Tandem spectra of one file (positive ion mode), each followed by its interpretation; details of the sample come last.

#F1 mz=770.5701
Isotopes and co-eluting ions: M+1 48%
strong (>30%): 184.074 [C5H15NO4P+]
medium (5-30%): 86.097 [C5H12N+]
Identity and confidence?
The ion is C43H81NO8P+. Class: Glycerophospholipids. Estimated probability 1.00. Elutes at 9.4 min. Energy setting: 27.5.

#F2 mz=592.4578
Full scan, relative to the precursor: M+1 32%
strong (>30%): 574.533 365.197 [C20H29O6+] 305.139 [C17H21O5+] 96.965 71.086 [C5H11+] 57.071 [C4H9+]
medium (5-30%): 553.475 371.164 336.198 288.223 200.113 198.186 [C12H24NO+] 193.013 [C9H5O5+] 173.197 164.921 142.142 133.086 128.000 110.854 96.962 89.060 65.064 50.984
What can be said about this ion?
The ion is C35H62NO6+. Class: Benzene and substituted derivatives. Estimated probability 0.96. Elutes at 9.5 min. Energy setting: 27.5.

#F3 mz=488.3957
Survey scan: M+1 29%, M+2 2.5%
strong (>30%): 327.253 [C19H35O4+] 127.112 [C8H15O+] 57.071 [C4H9+]
medium (5-30%): 313.274 [C19H37O3+] 226.952 216.923 158.964 145.123 [C8H17O2+] 109.102 [C8H13+] 96.965 95.086 [C7H11+] 90.977 80.948
weak (<5%): 453.357 341.192 215.128 [C11H19O4+] 205.180 [C11H25O3+] 133.086 71.086 [C5H11+] 67.055
What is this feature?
The ion is C27H54NO6+. Class: Glycerolipids. Possibly formed in the source. Estimated probability 1.00. Elutes at 9.7 min. Energy setting: 27.5.

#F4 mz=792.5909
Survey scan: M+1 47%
strong (>30%): 184.074 [C5H15NO4P+]
medium (5-30%): 86.097 [C5H12N+]
What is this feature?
[M+H]+ of PC O-38:6, C46H82NO7P (rule-based lipid annotation). Elutes at 9.7 min. Energy setting: 27.5.

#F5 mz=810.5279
strong (>30%): 207.999 [C3H8NNaO6P+] 184.074
medium (5-30%): 186.078 185.077 120.967 86.097 [C5H12N+]
weak (<5%): 603.536
Annotation?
The ion is C42H78NNaO10P+. Another ion of the same compound would help confirm this. Estimated probability 0.95. Elutes at 9.7 min. Energy setting: 27.5.

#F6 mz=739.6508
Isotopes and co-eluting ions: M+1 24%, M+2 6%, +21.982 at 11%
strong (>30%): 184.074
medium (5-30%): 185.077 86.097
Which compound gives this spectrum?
Not annotated. Elutes at 9.7 min. Energy setting: 27.5.

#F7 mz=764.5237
strong (>30%): 184.074 [C5H15NO4P+]
medium (5-30%): 623.505 [C41H67O4+] 86.097 [C5H12N+]
Which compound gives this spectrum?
The ion is C43H75NO8P+. Class: Glycerophospholipids. Estimated probability 0.99. Elutes at 9.7 min. Energy setting: 27.5.

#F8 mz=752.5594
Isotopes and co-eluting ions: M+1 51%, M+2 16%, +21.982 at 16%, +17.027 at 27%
strong (>30%): 184.074 [C5H15NO4P+]
medium (5-30%): 86.097 [C5H12N+]
weak (<5%): 146.982
Best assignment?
C43H79NO7P+; most likely C43H78NO7P as [M+H]+. No structure assigned. Estimated probability 0.98. Elutes at 9.7 min. Energy setting: 27.5.

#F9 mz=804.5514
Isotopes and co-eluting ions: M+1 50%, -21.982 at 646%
strong (>30%): 621.487 146.982 [C2H5NaO4P+] 86.097 [C5H12N+]
medium (5-30%): 745.479 [C41H71NaO8P+ (C3H9N lost)] 599.504 489.238 [C25H39NaO6P+] 313.274 [C19H37O3+]
weak (<5%): 95.086 71.074 69.054
What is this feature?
C44H80NNaO8P+; most likely C44H80NO8P as [M+Na]+. No structure assigned. Class: Glycerophospholipids. Estimated probability 0.92. Elutes at 9.9 min. Energy setting: 27.5.

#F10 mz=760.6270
strong (>30%): 184.074 [C5H15NO4P+]
medium (5-30%): 577.564 186.078 185.077 86.097 [C5H12N+]
Annotation?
[M+H]+ of PC O-35:1, C43H86NO7P. Estimated probability 0.91. Elutes at 9.9 min. Energy setting: 27.5.

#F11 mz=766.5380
strong (>30%): 184.074 [C5H15NO4P+]
medium (5-30%): 625.520 [C41H69O4+] 339.290 [C21H39O3+] 95.086 [C7H11+] 86.097 [C5H12N+] 81.071 [C6H9+]
weak (<5%): 203.180 146.982 135.117 121.102 [C9H13+] 119.086 [C9H11+] 109.102 97.102 91.055 83.086 [C6H11+] 69.071 [C5H9+] 67.055 [C5H7+]
Annotation?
The ion is C43H77NO8P+. Estimated probability 0.93. Elutes at 10.0 min. Energy setting: 27.5.

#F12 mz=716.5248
strong (>30%): 184.074 [C5H15NO4P+]
medium (5-30%): 86.097 [C5H12N+]
Best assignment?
The ion is C39H75NO8P+. Class: Glycerophospholipids. Estimated probability 0.98. Elutes at 10.4 min. Energy setting: 27.5.

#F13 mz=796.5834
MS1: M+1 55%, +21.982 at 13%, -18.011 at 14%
strong (>30%): 184.074 [C5H15NO4P+]
medium (5-30%): 86.097 [C5H12N+]
weak (<5%): 185.077
What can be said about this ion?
The ion is C45H83NO8P+. Class: Glycerophospholipids. Estimated probability 1.00. Elutes at 10.5 min. Energy setting: 27.5.

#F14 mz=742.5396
strong (>30%): 184.074 [C5H15NO4P+]
medium (5-30%): 601.520 [C39H69O4+] 86.097 [C5H12N+]
weak (<5%): 146.982
What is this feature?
The ion is C41H77NO8P+. Class: Glycerophospholipids. Estimated probability 1.00. Elutes at 10.5 min. Energy setting: 27.5.

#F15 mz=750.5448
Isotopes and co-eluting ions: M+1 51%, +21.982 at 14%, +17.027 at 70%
strong (>30%): 390.277 [C20H41NO4P+] 361.274 [C23H37O3+] 292.300 [C20H38N+] 203.180 [C15H23+] 133.101 [C10H13+] 129.055 [C6H9O3+] 121.102 [C9H13+] 119.086 [C9H11+] 109.102 [C8H13+] 107.086 [C8H11+] 105.070 [C8H9+] 95.086 [C7H11+] 93.071 [C7H9+] 91.055 [C7H7+] 81.071 [C6H9+] 79.055 [C6H7+] 69.071 [C5H9+] 67.055 [C5H7+]
medium (5-30%): 269.227 [C20H29+] 175.148 [C13H19+] 171.117 [C13H15+] 161.133 [C12H17+] 157.102 [C12H13+] 147.117 [C11H15+] 145.101 [C11H13+] 135.117 [C10H15+] 131.086 [C10H11+] 123.117 [C9H15+] 123.081 [C8H11O+] 117.070 [C9H9+] 97.102 [C7H13+] 97.065 [C6H9O+] 83.086 [C6H11+] 71.086 [C5H11+] 57.071 [C4H9+] 55.055 [C4H7+]
Best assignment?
The ion is C43H77NO7P+. Estimated probability 1.00. Elutes at 10.7 min. Energy setting: 27.5.

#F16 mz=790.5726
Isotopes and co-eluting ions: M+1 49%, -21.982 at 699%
strong (>30%): 146.982 [C2H5NaO4P+] 86.097 [C5H12N+]
medium (5-30%): 731.499 [C41H73NaO7P+ (C3H9N lost)] 607.507 605.551 585.525 207.040 [C5H13NaO5P+] 184.074 135.117 [C10H15+] 121.102 [C9H13+] 109.102 [C8H13+] 97.102 [C7H13+] 95.086 [C7H11+] 85.102 [C6H13+] 83.086 [C6H11+] 81.071 [C6H9+] 71.086 [C5H11+] 69.071 [C5H9+] 69.034 [C4H5O+] 67.055 [C5H7+] 57.071 [C4H9+]
weak (<5%): 305.284 [C21H37O+] 133.101 123.117 [C9H15+] 111.117 107.086 97.065 93.070 81.034 [C5H5O+] 71.074
Which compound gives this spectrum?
The ion is C44H82NNaO7P+. Another ion of the same compound would help confirm this. Estimated probability 0.92. Elutes at 10.7 min. Energy setting: 27.5.

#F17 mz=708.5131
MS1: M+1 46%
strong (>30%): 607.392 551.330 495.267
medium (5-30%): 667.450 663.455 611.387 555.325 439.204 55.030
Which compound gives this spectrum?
Not annotated. Elutes at 10.7 min. Energy setting: 27.5.

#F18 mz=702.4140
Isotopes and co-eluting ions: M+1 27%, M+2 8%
strong (>30%): 702.414 [C39H61NO8P+ (precursor)] 184.074 [C5H15NO4P+]
medium (5-30%): 313.265 312.262 311.259 [C19H35O3+] 133.086 95.086 [C7H11+] 89.060
weak (<5%): 640.157 522.526 471.906 456.427 344.069 340.293 338.278 290.049 226.952 185.078 149.118 135.117 [C10H15+] 122.105 121.102 109.102 [C8H13+] 99.117 97.102 [C7H13+] 96.965 91.058 86.097 [C5H12N+] 85.102 [C6H13+] 83.086 [C6H11+] 81.071 [C6H9+] 78.046 78.044 71.086 [C5H11+] 69.071 67.055 [C5H7+]
Best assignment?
Precursor ion composition C39H61NO8P+; no structure assigned. Elutes at 10.7 min. Energy setting: 27.5.

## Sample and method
Source: Homo sapiens
Mass spectrometer: Thermo Q Exactive Orbitrap
Material: adipose tissue
Clinical group: healthy
Extract: acetonitrile phase (polar lipids)
Sample: chromatography: Reversed phase; Thermo Accucore C18 (150 x 2.1mm,2.6um); sample source: Gluteal WAT; extraction phase: ACN
Data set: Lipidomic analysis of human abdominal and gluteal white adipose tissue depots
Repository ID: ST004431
